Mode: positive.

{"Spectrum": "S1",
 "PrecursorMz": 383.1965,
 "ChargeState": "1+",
 "peakList": {"186.1279": [0.171, "C13H16N+"], "188.0710": [0.115, "C11H10NO2+"], "196.1122": [0.216, "C14H14N+"], "215.0813": [0.144, "C12H11N2O2+"], "224.1304": [0.135, "C15H16N2+•"], "225.1378": 0.128, "240.1020": [0.317, "C15H14NO2+"], "242.1177": [0.185, "C15H16NO2+"], "253.1340": [0.314, "C16H17N2O+"], "257.1294": [0.227, "C15H17N2O2+"], "270.1374": [0.122, "C16H18N2O2+•"], "271.1448": [0.302, "C16H19N2O2+"], "280.1204": [0.108, "C17H16N2O2+•"], "281.1281": [0.201, "C17H17N2O2+"], "299.1399": [0.336, "C17H19N2O3+ (C5H8O lost)"], "337.1918": [0.404, "C21H25N2O2+ (CH2O2 lost)"], "338.1947": 0.128, "383.1978": [1.000, "C22H27N2O4+ precursor"]}}
Annotation: Ion C22H27N2O4+, likely [M+H]+ of C22H26N2O4; structure open. Elutes at 995 s.

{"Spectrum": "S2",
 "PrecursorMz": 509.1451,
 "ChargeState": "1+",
 "peakList": {"182.0606": 0.036, "195.0554": [0.071, "C12H7N2O+"], "209.0712": [0.120, "C13H9N2O+"], "213.0667": [0.101, "C12H9N2O2+"], "227.0818": [0.142, "C13H11N2O2+"], "235.0873": [0.053, "C15H11N2O+"], "237.0664": [0.386, "C14H9N2O2+"], "238.0695": 0.049, "255.0770": [1.000, "C14H11N2O3+"], "256.0800": 0.156, "279.0771": [0.061, "C16H11N2O3+"], "401.1400": 0.072, "429.1352": 0.107, "445.1301": [0.089, "C27H17N4O3+ (CH2O2 + H2O lost)"], "473.1249": [0.223, "C28H17N4O4+ (2 H2O lost)"], "474.1290": 0.072, "491.1350": [0.110, "C28H19N4O5+ (H2O lost)"], "492.1388": 0.042}}
Annotation: Composition C28H21N4O6+; not identified further. Elutes at 1008 s.

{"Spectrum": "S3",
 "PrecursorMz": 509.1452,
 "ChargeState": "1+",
 "peakList": {"195.0554": [0.071, "C12H7N2O+"], "209.0715": [0.096, "C13H9N2O+"], "213.0665": [0.126, "C12H9N2O2+"], "227.0820": [0.163, "C13H11N2O2+"], "235.0874": [0.052, "C15H11N2O+"], "237.0662": [0.395, "C14H9N2O2+"], "238.0696": 0.050, "255.0770": [1.000, "C14H11N2O3+"], "256.0804": 0.165, "279.0766": [0.065, "C16H11N2O3+"], "385.1454": 0.039, "401.1408": 0.103, "429.1359": 0.117, "445.1302": [0.104, "C27H17N4O3+ (CH2O2 + H2O lost)"], "447.1454": 0.038, "473.1251": [0.225, "C28H17N4O4+ (2 H2O lost)"], "474.1292": 0.074, "491.1354": [0.120, "C28H19N4O5+ (H2O lost)"]}}
Annotation: Composition C28H21N4O6+; not identified further. Elutes at 1010 s.

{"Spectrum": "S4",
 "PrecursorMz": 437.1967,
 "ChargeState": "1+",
 "peakList": {"185.1083": [0.130, "C12H13N2+"], "193.0757": [0.076, "C13H9N2+"], "195.0936": 0.167, "211.0874": [0.186, "C13H11N2O+"], "213.1025": [1.000, "C13H13N2O+"], "214.1063": 0.118, "219.0921": [0.097, "C15H11N2+"], "225.1027": [0.946, "C14H13N2O+"], "226.1062": 0.195, "267.1139": [0.473, "C16H15N2O2+"], "268.1158": 0.076, "305.2607": 0.061, "387.1614": [0.727, "C26H19N4+ (CH6O2 lost)"], "388.1660": 0.183, "404.1634": [0.490, "C26H20N4O+•"], "405.1703": [0.366, "C26H21N4O+ (CH4O lost)"], "406.1737": 0.124, "437.1959": [0.114, "C27H25N4O2+ precursor"]}}
Annotation: Ion C27H25N4O2+, likely [M+H]+ of C27H24N4O2; structure open. Likely class: Harmala alkaloids. Elutes at 1010 s.

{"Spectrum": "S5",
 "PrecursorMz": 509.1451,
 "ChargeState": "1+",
 "peakList": {"195.0555": [0.079, "C12H7N2O+"], "209.0712": [0.093, "C13H9N2O+"], "213.0661": [0.140, "C12H9N2O2+"], "227.0821": [0.170, "C13H11N2O2+"], "235.0871": [0.043, "C15H11N2O+"], "237.0663": [0.336, "C14H9N2O2+"], "238.0697": 0.058, "255.0769": [1.000, "C14H11N2O3+"], "256.0800": 0.189, "279.0771": [0.068, "C16H11N2O3+"], "399.1263": 0.031, "401.1403": 0.098, "427.1205": 0.037, "429.1351": 0.105, "445.1305": [0.089, "C27H17N4O3+ (CH2O2 + H2O lost)"], "473.1250": [0.230, "C28H17N4O4+ (2 H2O lost)"], "474.1284": 0.080, "491.1357": [0.118, "C28H19N4O5+ (H2O lost)"]}}
Annotation: Composition C28H21N4O6+; not identified further. Elutes at 1012 s.

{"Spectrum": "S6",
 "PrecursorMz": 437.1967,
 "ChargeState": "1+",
 "peakList": {"185.1089": 0.136, "193.0768": [0.068, "C13H9N2+"], "195.0921": [0.131, "C13H11N2+"], "211.0862": [0.304, "C13H11N2O+"], "213.1027": [0.952, "C13H13N2O+"], "214.1059": 0.138, "219.0912": [0.084, "C15H11N2+"], "225.1028": [1.000, "C14H13N2O+"], "226.1069": 0.238, "238.2524": 0.066, "267.1131": [0.403, "C16H15N2O2+"], "268.1149": 0.094, "387.1613": [0.648, "C26H19N4+ (CH6O2 lost)"], "388.1632": 0.245, "404.1640": [0.486, "C26H20N4O+•"], "405.1706": [0.371, "C26H21N4O+ (CH4O lost)"], "406.1744": 0.070, "437.2000": [0.154, "C27H25N4O2+ precursor"]}}
Annotation: Ion C27H25N4O2+, likely [M+H]+ of C27H24N4O2; structure open. Likely class: Harmala alkaloids. Elutes at 1012 s.

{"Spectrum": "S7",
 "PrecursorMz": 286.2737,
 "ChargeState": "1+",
 "peakList": {"70.0651": 0.077, "71.0859": [0.090, "C5H11+"], "85.1014": [0.091, "C6H13+"], "86.0601": 0.306, "88.0762": 0.253, "100.0759": 0.210, "104.0710": 0.074, "106.0865": 0.248, "131.0020": 0.116, "144.0446": 0.053, "149.0114": 0.073, "151.0078": 0.068, "244.2650": [0.053, "C15H34NO+ (C2H2O lost)"], "268.2639": [1.000, "C17H34NO+ (H2O lost)"], "269.2671": 0.188, "270.2797": 0.535, "271.2829": 0.072, "286.2750": [0.310, "C17H36NO2+ precursor"]}}
Annotation: Composition C17H36NO2+; not identified further. Elutes at 1021 s.

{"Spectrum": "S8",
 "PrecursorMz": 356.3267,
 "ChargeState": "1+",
 "peakList": {"86.0601": [0.101, "C4H8NO+"], "254.2485": [1.000, "C16H32NO+"], "255.2517": 0.181, "338.3176": 0.021, "356.3286": [0.028, "C20H42N3O2+ precursor"]}}
Annotation: Ion C20H42N3O2+, likely [M+H]+ of C20H41N3O2; structure open. Elutes at 1026 s.

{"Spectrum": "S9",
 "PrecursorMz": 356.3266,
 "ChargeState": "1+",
 "peakList": {"86.0601": [0.123, "C4H8NO+"], "251.1254": 0.029, "254.2485": [1.000, "C16H32NO+"], "255.2519": 0.177, "269.1373": 0.039, "338.3171": 0.023, "339.3015": 0.022, "356.3263": [0.028, "C20H42N3O2+ precursor"]}}
Annotation: Ion C20H42N3O2+, likely [M+H]+ of C20H41N3O2; structure open. Elutes at 1027 s.

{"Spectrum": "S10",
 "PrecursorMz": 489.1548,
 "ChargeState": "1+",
 "peakList": {"211.0869": 0.106, "279.0629": 0.025, "279.0934": 0.084, "297.0726": 0.032, "397.1433": 0.023, "410.1143": 0.026, "425.1407": [0.114, "C18H15F2N10O+ (CH2O2 + H2O lost)"], "426.1439": 0.047, "427.1556": [0.230, "C18H17F2N10O+ (CH2O3 lost)"], "428.1591": 0.067, "443.1376": 0.064, "444.1387": 0.023, "453.1358": [1.000, "C19H15F2N10O2+ (2 H2O lost)"], "454.1386": 0.337, "455.1431": 0.054, "471.1449": [0.481, "C19H17F2N10O3+ (H2O lost)"], "472.1490": 0.166, "473.1528": 0.046}}
Annotation: C19H19F2N10O4+ fits the precursor and fragments; [M+H]+ of C19H18F2N10O4. Structure not assigned. Elutes at 1034 s.

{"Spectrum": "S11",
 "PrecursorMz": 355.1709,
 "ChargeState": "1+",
 "peakList": {"109.0264": 0.027, "183.0995": [0.078, "C8H16NaO3+"], "195.0629": [0.582, "C8H12NaO4+"], "196.0661": 0.053, "254.2478": 0.073, "255.2509": 0.022, "269.1363": [1.000, "C12H22NaO5+ (C4H6O2 lost)"], "270.1397": 0.142, "355.1733": [0.799, "C16H28NaO7+ precursor"]}}
Annotation: Ion C16H28NaO7+, likely [M+Na]+ of C16H28O7; structure open. Elutes at 1042 s.
Ranked candidates for C16H28O7 [M+Na]+: 13% CCCCCC(O)CC(=O)OC(C)CC(=O)OC(C)CC(=O)O (in silico); 87% none of these

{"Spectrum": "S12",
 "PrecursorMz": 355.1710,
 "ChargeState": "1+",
 "peakList": {"109.0268": 0.020, "183.0989": [0.067, "C8H16NaO3+"], "195.0629": [0.542, "C8H12NaO4+"], "196.0663": 0.053, "254.2482": 0.078, "269.1362": [1.000, "C12H22NaO5+ (C4H6O2 lost)"], "270.1393": 0.129, "355.1729": [0.815, "C16H28NaO7+ precursor"]}}
Annotation: Ion C16H28NaO7+, likely [M+Na]+ of C16H28O7; structure open. Elutes at 1044 s.
Ranked candidates for C16H28O7 [M+Na]+: 13% CCCCCC(O)CC(=O)OC(C)CC(=O)OC(C)CC(=O)O (in silico); 87% none of these

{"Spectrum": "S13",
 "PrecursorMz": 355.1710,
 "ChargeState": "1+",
 "peakList": {"109.0259": 0.025, "183.0989": [0.072, "C8H16NaO3+"], "195.0631": [0.524, "C8H12NaO4+"], "196.0655": 0.047, "254.2478": 0.084, "269.1359": [1.000, "C12H22NaO5+ (C4H6O2 lost)"], "270.1396": 0.130, "271.1421": 0.032, "355.1728": [0.862, "C16H28NaO7+ precursor"]}}
Annotation: Ion C16H28NaO7+, likely [M+Na]+ of C16H28O7; structure open. Elutes at 1045 s.
Ranked candidates for C16H28O7 [M+Na]+: 13% CCCCCC(O)CC(=O)OC(C)CC(=O)OC(C)CC(=O)O (in silico); 87% none of these

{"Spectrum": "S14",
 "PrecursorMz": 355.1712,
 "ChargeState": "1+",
 "peakList": {"109.0263": 0.022, "183.0992": [0.053, "C8H16NaO3+"], "195.0632": [0.572, "C8H12NaO4+"], "196.0668": 0.026, "254.2471": 0.093, "255.2507": 0.029, "269.1364": [1.000, "C12H22NaO5+ (C4H6O2 lost)"], "270.1394": 0.160, "271.1411": 0.021, "355.1727": [0.830, "C16H28NaO7+ precursor"]}}
Annotation: Ion C16H28NaO7+, likely [M+Na]+ of C16H28O7; structure open. Elutes at 1047 s.
Ranked candidates for C16H28O7 [M+Na]+: 13% CCCCCC(O)CC(=O)OC(C)CC(=O)OC(C)CC(=O)O (in silico); 87% none of these

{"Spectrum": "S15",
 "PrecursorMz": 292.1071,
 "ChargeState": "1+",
 "peakList": {"81.0692": 0.017, "115.9594": 0.018, "117.9968": 0.019, "130.0636": 0.014, "131.0035": 0.014, "144.0444": [0.241, "C9H6NO+"], "145.0481": 0.043, "149.0708": [0.341, "C8H9N2O+"], "150.0743": 0.045, "175.0506": [0.674, "C9H7N2O2+"], "176.0537": 0.073, "219.0899": 0.016, "237.1020": 0.017, "249.0948": 0.017, "264.1130": [0.040, "C16H14N3O+ (CO lost)"], "267.0445": 0.015, "292.1086": [1.000, "C17H14N3O2+ precursor"]}}
Annotation: Ion C17H14N3O2+, likely [M+H]+ of C17H13N3O2; structure open. Elutes at 1052 s.

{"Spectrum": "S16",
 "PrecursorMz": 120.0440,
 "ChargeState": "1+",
 "peakList": {"56.9652": 0.037, "58.9607": 0.034, "62.9817": 0.033, "65.0384": [0.896, "C5H5+ (C2HNO lost)"], "66.0342": 0.035, "66.0419": 0.117, "67.0533": 0.031, "72.0809": 0.107, "72.9386": 0.035, "78.9847": 0.370, "80.9825": 0.035, "91.0538": 0.088, "92.0497": [1.000, "C6H6N+ (CO lost)"], "93.0527": 0.037, "96.9951": 0.178, "97.9920": 0.034, "118.0656": 0.037, "120.0437": [0.115, "C7H6NO+ precursor"]}}
Annotation: Composition C7H6NO+; not identified further. Elutes at 1061 s.

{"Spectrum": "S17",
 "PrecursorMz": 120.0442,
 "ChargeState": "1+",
 "peakList": {"56.9638": 0.076, "58.9614": 0.034, "65.0386": [1.000, "C5H5+ (C2HNO lost)"], "72.0806": 0.131, "78.9845": 0.460, "80.9916": 0.040, "82.0132": 0.096, "86.9924": 0.031, "91.0401": 0.033, "91.0543": 0.098, "92.0496": [0.874, "C6H6N+ (CO lost)"], "93.0556": 0.050, "96.9948": 0.149, "97.9952": 0.058, "107.0722": 0.038, "113.9856": 0.038, "115.0276": 0.034, "120.0444": [0.148, "C7H6NO+ precursor"]}}
Annotation: Composition C7H6NO+; not identified further. Elutes at 1063 s.

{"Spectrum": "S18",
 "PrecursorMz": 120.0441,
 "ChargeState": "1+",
 "peakList": {"56.9641": 0.040, "60.0438": 0.059, "65.0384": [0.754, "C5H5+ (C2HNO lost)"], "66.0412": 0.055, "72.0809": 0.176, "78.9843": 0.363, "82.0131": 0.047, "84.9598": 0.043, "90.9884": 0.040, "91.0539": 0.101, "92.0493": [1.000, "C6H6N+ (CO lost)"], "93.0526": 0.069, "96.9950": 0.186, "97.9945": 0.052, "100.0233": 0.071, "110.0596": 0.049, "118.0654": 0.072, "120.0431": 0.071}}
Annotation: Composition C7H6NO+; not identified further. Elutes at 1064 s.

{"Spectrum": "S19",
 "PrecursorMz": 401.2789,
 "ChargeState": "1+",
 "peakList": {"130.0653": [0.080, "C9H8N+"], "130.0870": [0.054, "C6H12NO2+"], "132.0814": [0.054, "C9H10N+"], "144.0815": 0.034, "146.0598": [0.069, "C9H8NO+"], "182.0963": 0.024, "186.1282": [0.163, "C13H16N+"], "187.1318": 0.029, "188.0708": [1.000, "C11H10NO2+"], "189.0737": 0.107, "196.1127": [0.097, "C14H14N+"], "211.0864": 0.026, "213.1385": 0.035, "242.1181": [0.430, "C15H16NO2+"], "243.1205": 0.080, "259.1444": [0.342, "C15H19N2O2+"], "260.1474": 0.075, "270.2069": 0.024}}
Annotation: Ion C24H37N2O3+, likely [M+H]+ of C24H36N2O3; structure open. Elutes at 1065 s.

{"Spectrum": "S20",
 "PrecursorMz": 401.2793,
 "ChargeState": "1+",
 "peakList": {"72.0808": 0.027, "130.0654": [0.107, "C9H8N+"], "130.0866": [0.102, "C6H12NO2+"], "132.0813": [0.048, "C9H10N+"], "146.0604": [0.063, "C9H8NO+"], "182.0963": 0.024, "182.1913": 0.027, "186.1281": [0.174, "C13H16N+"], "188.0708": [1.000, "C11H10NO2+"], "189.0742": 0.127, "196.1127": [0.091, "C14H14N+"], "197.1170": 0.023, "213.1390": [0.067, "C14H17N2+"], "242.1179": [0.442, "C15H16NO2+"], "243.1212": 0.072, "259.1446": [0.360, "C15H19N2O2+"], "260.1476": 0.060, "270.2068": 0.023}}
Annotation: Ion C24H37N2O3+, likely [M+H]+ of C24H36N2O3; structure open. Elutes at 1067 s.

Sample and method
Organism or sample type: Pseudomonas fluorescens
MS platform: maXis
Preparation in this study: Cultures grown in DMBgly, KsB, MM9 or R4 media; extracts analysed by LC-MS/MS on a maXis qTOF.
Strain: Pf0-1 LK194 Gac+
Medium: DMBgly
Project: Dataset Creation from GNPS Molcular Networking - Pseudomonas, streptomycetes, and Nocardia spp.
